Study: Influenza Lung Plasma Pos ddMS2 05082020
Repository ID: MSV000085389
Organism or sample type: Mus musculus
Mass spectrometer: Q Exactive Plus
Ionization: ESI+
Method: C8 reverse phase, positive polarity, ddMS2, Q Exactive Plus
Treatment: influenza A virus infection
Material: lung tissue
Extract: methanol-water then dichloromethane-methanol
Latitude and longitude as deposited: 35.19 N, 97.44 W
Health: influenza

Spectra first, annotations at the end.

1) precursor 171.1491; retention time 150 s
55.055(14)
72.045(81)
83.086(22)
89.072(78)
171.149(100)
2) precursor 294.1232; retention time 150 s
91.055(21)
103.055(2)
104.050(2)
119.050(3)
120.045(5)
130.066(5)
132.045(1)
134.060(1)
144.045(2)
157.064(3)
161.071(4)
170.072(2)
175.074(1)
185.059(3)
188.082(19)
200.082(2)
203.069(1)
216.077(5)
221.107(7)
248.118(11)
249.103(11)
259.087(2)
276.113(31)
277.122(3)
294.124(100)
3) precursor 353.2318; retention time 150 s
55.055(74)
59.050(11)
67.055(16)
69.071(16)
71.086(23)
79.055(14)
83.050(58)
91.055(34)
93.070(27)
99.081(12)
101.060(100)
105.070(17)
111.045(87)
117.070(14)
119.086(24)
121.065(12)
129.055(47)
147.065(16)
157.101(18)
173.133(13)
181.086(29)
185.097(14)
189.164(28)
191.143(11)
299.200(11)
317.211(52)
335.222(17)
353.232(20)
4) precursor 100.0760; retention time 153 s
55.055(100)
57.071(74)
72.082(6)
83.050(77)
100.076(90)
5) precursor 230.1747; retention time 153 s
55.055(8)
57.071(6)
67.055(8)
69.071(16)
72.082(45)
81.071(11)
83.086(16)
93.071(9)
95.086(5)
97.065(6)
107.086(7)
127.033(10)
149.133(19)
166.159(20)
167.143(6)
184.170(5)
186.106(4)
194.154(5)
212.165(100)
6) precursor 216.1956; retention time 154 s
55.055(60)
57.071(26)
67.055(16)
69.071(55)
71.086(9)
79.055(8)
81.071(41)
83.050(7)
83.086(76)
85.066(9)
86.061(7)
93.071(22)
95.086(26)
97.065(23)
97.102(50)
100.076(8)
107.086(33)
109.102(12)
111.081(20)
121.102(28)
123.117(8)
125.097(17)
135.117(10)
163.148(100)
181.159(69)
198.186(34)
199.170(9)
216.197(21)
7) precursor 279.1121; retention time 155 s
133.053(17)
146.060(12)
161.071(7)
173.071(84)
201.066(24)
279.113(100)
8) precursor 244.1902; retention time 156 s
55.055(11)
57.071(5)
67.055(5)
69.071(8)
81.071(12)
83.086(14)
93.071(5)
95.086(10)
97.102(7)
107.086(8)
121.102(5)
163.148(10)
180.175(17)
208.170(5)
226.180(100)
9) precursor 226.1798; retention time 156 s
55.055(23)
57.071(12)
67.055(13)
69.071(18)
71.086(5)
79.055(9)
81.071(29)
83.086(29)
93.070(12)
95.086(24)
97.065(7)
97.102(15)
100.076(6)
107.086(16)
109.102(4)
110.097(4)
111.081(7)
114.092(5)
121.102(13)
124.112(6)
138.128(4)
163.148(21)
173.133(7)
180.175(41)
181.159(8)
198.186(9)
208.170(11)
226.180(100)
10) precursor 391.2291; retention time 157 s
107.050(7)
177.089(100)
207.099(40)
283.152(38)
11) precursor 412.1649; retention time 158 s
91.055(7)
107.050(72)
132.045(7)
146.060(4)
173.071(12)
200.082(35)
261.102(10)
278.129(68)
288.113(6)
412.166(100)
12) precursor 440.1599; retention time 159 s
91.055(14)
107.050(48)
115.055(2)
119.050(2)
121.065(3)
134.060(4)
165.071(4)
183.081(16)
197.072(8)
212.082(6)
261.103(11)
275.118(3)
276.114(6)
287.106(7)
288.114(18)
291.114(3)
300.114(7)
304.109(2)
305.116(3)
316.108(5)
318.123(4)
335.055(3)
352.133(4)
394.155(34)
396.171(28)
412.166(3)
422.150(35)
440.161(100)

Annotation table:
1 (171.1491): Likely formula C9H18N2O ([M+H]+, ion C9H19N2O+).
Ranked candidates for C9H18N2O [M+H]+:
3-Cyclohexyl-1,1-dimethylurea, CN(C)C(=O)NC1CCCCC1 28%
none of these 72%
Peaks:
m/z 55.055 C4H7+
m/z 72.045 C3H6NO+ (C6H13N lost)
m/z 83.086 C6H11+ (C3H8N2O lost)
m/z 89.072 C3H9N2O+ (C6H10 lost)
m/z 171.149 C9H19N2O+ (precursor)
2 (294.1232): Likely formula C17H15N3O2 ([M+H]+, ion C17H16N3O2+). (p = 0.97).
Ranked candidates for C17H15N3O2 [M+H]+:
4-(6-benzyl-4-hydroxy-5-iminopyrazin-2-yl)phenol, N=c1c(Cc2ccccc2)nc(-c2ccc(O)cc2)cn1O 17%
none of these 83%
Peaks:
m/z 91.055 C7H7+
m/z 103.055 C8H7+
m/z 104.050 C7H6N+
m/z 119.050 C8H7O+
m/z 120.045 C7H6NO+
m/z 130.066 C9H8N+
m/z 132.045 C8H6NO+
m/z 134.060 C8H8NO+
m/z 144.045 C9H6NO+
m/z 161.071 C9H9N2O+
m/z 170.072 C10H8N3+
m/z 188.082 C10H10N3O+
m/z 200.082 C11H10N3O+ (C6H6O lost)
m/z 216.077 C11H10N3O2+ (C6H6 lost)
m/z 221.107 C15H13N2+ (C2H3NO2 lost)
m/z 248.118 C16H14N3+ (CH2O2 lost)
m/z 249.103 C16H13N2O+ (CH3NO lost)
m/z 259.087 C17H11N2O+ (H2O + NH3 lost)
m/z 276.113 C17H14N3O+ (H2O lost)
m/z 294.124 C17H16N3O2+ (precursor)
3 (353.2318): Composition C20H33O5+; not identified further. (p = 1.00).
Peaks:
m/z 55.055 C4H7+
m/z 59.050 C3H7O+
m/z 67.055 C5H7+
m/z 69.071 C5H9+
m/z 71.086 C5H11+
m/z 79.055 C6H7+
m/z 83.050 C5H7O+
m/z 91.055 C7H7+
m/z 93.070 C7H9+
m/z 99.081 C6H11O+
m/z 101.060 C5H9O2+
m/z 105.070 C8H9+
m/z 111.045 C6H7O2+
m/z 117.070 C9H9+
m/z 119.086 C9H11+
m/z 121.065 C8H9O+
m/z 129.055 C6H9O3+
m/z 147.065 C6H11O4+
m/z 157.101 C12H13+
m/z 173.133 C13H17+
m/z 181.086 C10H13O3+
m/z 185.097 C13H13O+
m/z 189.164 C14H21+
m/z 191.143 C13H19O+
m/z 317.211 C20H29O3+ (2 H2O lost)
m/z 353.232 C20H33O5+ (precursor)
4 (100.0760): Composition C5H10NO+; not identified further.
Peaks:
m/z 55.055 C4H7+ (CH3NO lost)
m/z 57.071 C4H9+ (HNCO lost)
m/z 72.082 C4H10N+ (CO lost)
m/z 83.050 C5H7O+ (NH3 lost)
m/z 100.076 C5H10NO+ (precursor)
5 (230.1747): Likely formula C12H23NO3 ([M+H]+, ion C12H24NO3+).
Peaks:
m/z 55.055 C4H7+
m/z 57.071 C4H9+
m/z 67.055 C5H7+
m/z 69.071 C5H9+
m/z 72.082 C4H10N+
m/z 81.071 C6H9+
m/z 83.086 C6H11+
m/z 93.071 C7H9+
m/z 95.086 C7H11+
m/z 97.065 C6H9O+
m/z 107.086 C8H11+
m/z 149.133 C11H17+ (CH7NO3 lost)
m/z 166.159 C11H20N+ (CH2O2 + H2O lost)
m/z 167.143 C11H19O+ (CH5NO2 lost)
m/z 184.170 C11H22NO+ (CH2O2 lost)
m/z 194.154 C12H20NO+ (2 H2O lost)
m/z 212.165 C12H22NO2+ (H2O lost)
6 (216.1956): Composition C12H26NO2+; not identified further. Class: Fatty Acyls. (p = 1.00).
Peaks:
m/z 55.055 C4H7+
m/z 57.071 C4H9+
m/z 67.055 C5H7+
m/z 69.071 C5H9+
m/z 71.086 C5H11+
m/z 79.055 C6H7+
m/z 81.071 C6H9+
m/z 83.050 C5H7O+
m/z 83.086 C6H11+
m/z 85.066 C5H9O+
m/z 86.061 C4H8NO+
m/z 93.071 C7H9+
m/z 95.086 C7H11+
m/z 97.065 C6H9O+
m/z 97.102 C7H13+
m/z 100.076 C5H10NO+
m/z 107.086 C8H11+
m/z 109.102 C8H13+
m/z 111.081 C7H11O+
m/z 121.102 C9H13+ (C3H13NO2 lost)
m/z 123.117 C9H15+ (C3H11NO2 lost)
m/z 135.117 C10H15+ (C2H11NO2 lost)
m/z 163.148 C12H19+ (2 H2O + NH3 lost)
m/z 181.159 C12H21O+ (H2O + NH3 lost)
m/z 198.186 C12H24NO+ (H2O lost)
m/z 199.170 C12H23O2+ (NH3 lost)
m/z 216.197 C12H26NO2+ (precursor)
7 (279.1121): Likely formula C17H14N2O2 ([M+H]+, ion C17H15N2O2+). (p = 1.00).
Ranked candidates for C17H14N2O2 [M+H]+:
3-benzyl-5-(4-hydroxyphenyl)-1H-pyrazin-2-one, O=c1[nH]cc(-c2ccc(O)cc2)nc1Cc1ccccc1 15%
none of these 85%
Peaks:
m/z 133.053 C8H7NO+•
m/z 146.060 C9H8NO+
m/z 161.071 C9H9N2O+
m/z 173.071 C10H9N2O+
m/z 201.066 C11H9N2O2+ (C6H6 lost)
m/z 279.113 C17H15N2O2+ (precursor)
8 (244.1902): Likely formula C13H25NO3 ([M+H]+, ion C13H26NO3+). Class: Fatty Acyls.
Ranked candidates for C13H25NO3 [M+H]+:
13-amino-13-oxotridecanoic acid, NC(=O)CCCCCCCCCCCC(=O)O (in silico) 21%
none of these 79%
Peaks:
m/z 55.055 C4H7+
m/z 57.071 C4H9+
m/z 67.055 C5H7+
m/z 69.071 C5H9+
m/z 81.071 C6H9+
m/z 83.086 C6H11+
m/z 93.071 C7H9+
m/z 95.086 C7H11+
m/z 97.102 C7H13+
m/z 107.086 C8H11+
m/z 121.102 C9H13+
m/z 163.148 C12H19+ (CH7NO3 lost)
m/z 180.175 C12H22N+ (CH2O2 + H2O lost)
m/z 208.170 C13H22NO+ (2 H2O lost)
m/z 226.180 C13H24NO2+ (H2O lost)
9 (226.1798): Composition C13H24NO2+; not identified further. (p = 1.00).
Peaks:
m/z 55.055 C4H7+
m/z 57.071 C4H9+
m/z 67.055 C5H7+
m/z 69.071 C5H9+
m/z 71.086 C5H11+
m/z 79.055 C6H7+
m/z 81.071 C6H9+
m/z 83.086 C6H11+
m/z 93.070 C7H9+
m/z 95.086 C7H11+
m/z 97.065 C6H9O+
m/z 97.102 C7H13+
m/z 100.076 C5H10NO+
m/z 107.086 C8H11+
m/z 109.102 C8H13+
m/z 110.097 C7H12N+
m/z 111.081 C7H11O+
m/z 114.092 C6H12NO+
m/z 121.102 C9H13+
m/z 124.112 C8H14N+
m/z 138.128 C9H16N+ (C4H8O2 lost)
m/z 163.148 C12H19+ (CH5NO2 lost)
m/z 173.133 C13H17+ (2 H2O + NH3 lost)
m/z 180.175 C12H22N+ (CH2O2 lost)
m/z 181.159 C12H21O+ (CH3NO lost)
m/z 198.186 C12H24NO+ (CO lost)
m/z 208.170 C13H22NO+ (H2O lost)
m/z 226.180 C13H24NO2+ (precursor)
10 (391.2291): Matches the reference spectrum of Hexa(methoxymethyl)melamine. Formula C15H30N6O6, ion [M+H]+, structure O(C)CN(COC)c1nc(N(COC)COC)nc(N(COC)COC)n1.
11 (412.1649): [M+H]+ of Coelenteramide (C25H21N3O3); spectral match. c1cc(CC(=O)Nc2ncc(-c3ccc(O)cc3)nc2Cc2ccccc2)ccc1O.
Peaks:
m/z 91.055 C7H7+ benzyl/tropylium
m/z 107.050 C7H7O+ hydroxybenzyl
m/z 200.082 C11H10N3O+
m/z 261.102 C17H13N2O+ (*c1ncc(-c2ccc(O)cc2)nc1Cc1ccccc1)
m/z 278.129 C17H16N3O+ (*Nc1ncc(-c2ccc(O)cc2)nc1Cc1ccccc1)
m/z 288.113 C18H14N3O+
m/z 412.166 C25H22N3O3+ (precursor)
12 (440.1599): Composition C26H22N3O4+; not identified further. (p = 0.99).
Ranked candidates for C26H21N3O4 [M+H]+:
C2-hydroxy-coelenterazine, O=C1N2C=C(c3ccc(O)cc3)N=C(Cc3ccccc3)C2=NC1(O)Cc1ccc(O)cc1 12%
Yellow compound, O=C1C(Cc2ccc(O)cc2)=NC2=C(Cc3ccccc3)N=C(c3ccc(O)cc3)C(O)N12 7%
none of these 81%
Peaks:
m/z 91.055 C7H7+
m/z 107.050 C7H7O+
m/z 115.055 C9H7+
m/z 119.050 C8H7O+
m/z 121.065 C8H9O+
m/z 134.060 C8H8NO+
m/z 165.071 C13H9+
m/z 183.081 C13H11O+
m/z 197.072 C12H9N2O+
m/z 212.082 C12H10N3O+
m/z 261.103 C17H13N2O+
m/z 275.118 C18H15N2O+
m/z 276.114 C17H14N3O+
m/z 287.106 C18H13N3O+•
m/z 288.114 C18H14N3O+
m/z 291.114 C18H15N2O2+
m/z 300.114 C19H14N3O+
m/z 304.109 C18H14N3O2+
m/z 394.155 C25H20N3O2+ (CH2O2 lost)
m/z 396.171 C25H22N3O2+ (CO2 lost)
m/z 412.166 C25H22N3O3+ (CO lost)
m/z 422.150 C26H20N3O3+ (H2O lost)
m/z 440.161 C26H22N3O4+ (precursor)
